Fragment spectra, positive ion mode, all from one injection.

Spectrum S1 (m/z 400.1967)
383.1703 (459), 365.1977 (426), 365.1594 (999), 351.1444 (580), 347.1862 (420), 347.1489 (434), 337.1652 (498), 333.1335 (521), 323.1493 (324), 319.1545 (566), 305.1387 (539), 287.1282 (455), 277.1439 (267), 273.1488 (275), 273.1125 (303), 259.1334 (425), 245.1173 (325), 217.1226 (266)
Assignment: Likely formula C19H26O8 ([M+NH4]+, ion C19H30NO8+). Estimated probability 0.97. Eluted at 415 s.

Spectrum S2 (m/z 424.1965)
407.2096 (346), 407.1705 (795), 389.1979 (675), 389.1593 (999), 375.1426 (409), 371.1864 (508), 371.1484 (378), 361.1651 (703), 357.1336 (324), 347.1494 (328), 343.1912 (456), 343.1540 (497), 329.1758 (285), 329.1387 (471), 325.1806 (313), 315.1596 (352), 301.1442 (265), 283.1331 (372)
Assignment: Likely formula C21H26O8 ([M+NH4]+, ion C21H30NO8+). Estimated probability 0.94. Eluted at 418 s.

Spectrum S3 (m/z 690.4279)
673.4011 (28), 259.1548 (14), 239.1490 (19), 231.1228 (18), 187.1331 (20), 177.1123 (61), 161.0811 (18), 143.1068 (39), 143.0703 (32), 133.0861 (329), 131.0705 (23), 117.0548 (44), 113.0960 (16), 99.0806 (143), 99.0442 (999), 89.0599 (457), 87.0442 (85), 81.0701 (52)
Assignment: Fragments: 99.0442 C5H7O2+, 89.0599 C4H9O2+. Likely formula C31H60O15 ([M+NH4]+, ion C31H64NO15+). Estimated probability 0.99. Eluted at 415 s.
Possible structures for C31H60O15 [M+NH4]+ (probability): C#CCOCCOCCOCCOCCOCCOCCOCCOCCOCCOCCOCCOCCOCCOCCO: 0.19 | C=CC(=O)OCCOCCOCCOCCOCCOCCOCCOCCOCCOCCOCCOCCOCCOCC: 0.06 | other: 0.75

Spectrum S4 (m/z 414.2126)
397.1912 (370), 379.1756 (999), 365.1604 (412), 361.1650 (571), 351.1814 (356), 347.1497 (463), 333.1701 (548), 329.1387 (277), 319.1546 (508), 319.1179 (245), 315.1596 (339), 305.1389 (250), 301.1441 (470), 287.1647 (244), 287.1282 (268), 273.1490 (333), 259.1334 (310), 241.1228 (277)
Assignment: Likely formula C20H28O8 ([M+NH4]+, ion C20H32NO8+). Estimated probability 0.98. Eluted at 415 s.

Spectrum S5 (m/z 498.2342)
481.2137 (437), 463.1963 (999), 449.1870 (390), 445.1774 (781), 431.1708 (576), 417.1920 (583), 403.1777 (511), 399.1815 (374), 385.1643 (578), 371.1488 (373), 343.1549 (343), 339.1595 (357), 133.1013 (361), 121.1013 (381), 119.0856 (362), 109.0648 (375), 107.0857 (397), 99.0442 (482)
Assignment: Fragment formulas: 463.1963 C24H31O9+, 417.1920 C23H29O7+. The ion is C24H36NO10+. Estimated probability 0.99. Eluted at 417 s.

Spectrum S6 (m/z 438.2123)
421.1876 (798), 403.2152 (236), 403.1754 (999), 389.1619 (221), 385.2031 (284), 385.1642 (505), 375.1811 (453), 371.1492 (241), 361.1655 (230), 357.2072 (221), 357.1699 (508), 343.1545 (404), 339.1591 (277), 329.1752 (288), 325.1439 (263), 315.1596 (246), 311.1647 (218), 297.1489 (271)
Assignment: Assigned ions: 403.1754 C22H27O7+, 385.1642 C22H25O6+, 375.1811 C21H27O6+, 357.1699 C21H25O5+, 343.1545 C20H23O5+, 329.1752 C20H25O4+. Likely formula C22H28O8 ([M+NH4]+, ion C22H32NO8+). Estimated probability 0.97. Eluted at 416 s.

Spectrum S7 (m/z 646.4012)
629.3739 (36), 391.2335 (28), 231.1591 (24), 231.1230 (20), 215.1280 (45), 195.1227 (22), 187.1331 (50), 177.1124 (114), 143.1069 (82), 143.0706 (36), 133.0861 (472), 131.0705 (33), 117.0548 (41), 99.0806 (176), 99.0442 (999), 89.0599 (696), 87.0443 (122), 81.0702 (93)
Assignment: Main product ions: 177.1124 C8H17O4+, 133.0861 C6H13O3+, 99.0806 C6H11O+, 99.0442 C5H7O2+, 89.0599 C4H9O2+, 87.0443 C4H7O2+. Likely formula C29H56O14 ([M+NH4]+, ion C29H60NO14+). Estimated probability 0.99. Eluted at 414 s.
Possible structures for C29H56O14 [M+NH4]+ (probability): C#CCOCCOCCOCCOCCOCCOCCOCCOCCOCCOCCOCCOCCOCCO: 0.21 | other: 0.79

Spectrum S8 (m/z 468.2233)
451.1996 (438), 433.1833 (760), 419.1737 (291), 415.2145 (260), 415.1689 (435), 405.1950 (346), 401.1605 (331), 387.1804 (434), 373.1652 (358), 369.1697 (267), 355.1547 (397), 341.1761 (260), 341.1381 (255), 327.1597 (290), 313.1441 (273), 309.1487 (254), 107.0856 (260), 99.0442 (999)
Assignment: Fragment formulas: 401.1605 C22H25O7+, 387.1804 C22H27O6+, 373.1652 C21H25O6+, 355.1547 C21H23O5+, 327.1597 C20H23O4+, 99.0442 C5H7O2+. Likely formula C23H30O9 ([M+NH4]+, ion C23H34NO9+). Estimated probability 0.91. Eluted at 417 s.

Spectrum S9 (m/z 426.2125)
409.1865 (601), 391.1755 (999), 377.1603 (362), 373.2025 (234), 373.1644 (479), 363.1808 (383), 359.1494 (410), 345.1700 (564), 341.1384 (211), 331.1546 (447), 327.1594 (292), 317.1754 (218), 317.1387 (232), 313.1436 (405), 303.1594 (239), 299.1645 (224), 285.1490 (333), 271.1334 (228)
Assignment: Assigned ions: 409.1865 C21H29O8+, 391.1755 C21H27O7+, 373.1644 C21H25O6+, 359.1494 C20H23O6+, 345.1700 C20H25O5+, 331.1546 C19H23O5+. Likely formula C21H28O8 ([M+NH4]+, ion C21H32NO8+). Estimated probability 0.93. Eluted at 419 s.

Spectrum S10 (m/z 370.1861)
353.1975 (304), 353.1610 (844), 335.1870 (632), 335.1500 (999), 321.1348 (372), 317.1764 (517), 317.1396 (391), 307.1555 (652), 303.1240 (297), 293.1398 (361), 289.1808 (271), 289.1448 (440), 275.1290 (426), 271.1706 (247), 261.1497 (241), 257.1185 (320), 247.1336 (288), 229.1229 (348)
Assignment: The ion is C18H28NO7+. Estimated probability 1.00. Eluted at 414 s.

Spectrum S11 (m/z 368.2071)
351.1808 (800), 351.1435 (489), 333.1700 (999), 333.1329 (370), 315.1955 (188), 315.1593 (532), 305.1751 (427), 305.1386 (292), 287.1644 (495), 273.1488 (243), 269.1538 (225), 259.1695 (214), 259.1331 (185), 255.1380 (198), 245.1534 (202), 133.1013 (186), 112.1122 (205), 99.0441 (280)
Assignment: The ion is C19H30NO6+. Estimated probability 1.00. Eluted at 416 s.

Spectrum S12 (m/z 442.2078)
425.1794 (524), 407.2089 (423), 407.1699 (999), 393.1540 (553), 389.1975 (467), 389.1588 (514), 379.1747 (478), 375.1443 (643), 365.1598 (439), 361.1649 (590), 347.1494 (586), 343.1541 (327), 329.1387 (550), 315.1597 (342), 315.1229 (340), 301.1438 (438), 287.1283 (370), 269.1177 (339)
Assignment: Likely formula C21H28O9 ([M+NH4]+, ion C21H32NO9+). Estimated probability 0.93. Eluted at 419 s.

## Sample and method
Source given for the study: environmental samples
Mass spectrometer: Q Exactive
Preparation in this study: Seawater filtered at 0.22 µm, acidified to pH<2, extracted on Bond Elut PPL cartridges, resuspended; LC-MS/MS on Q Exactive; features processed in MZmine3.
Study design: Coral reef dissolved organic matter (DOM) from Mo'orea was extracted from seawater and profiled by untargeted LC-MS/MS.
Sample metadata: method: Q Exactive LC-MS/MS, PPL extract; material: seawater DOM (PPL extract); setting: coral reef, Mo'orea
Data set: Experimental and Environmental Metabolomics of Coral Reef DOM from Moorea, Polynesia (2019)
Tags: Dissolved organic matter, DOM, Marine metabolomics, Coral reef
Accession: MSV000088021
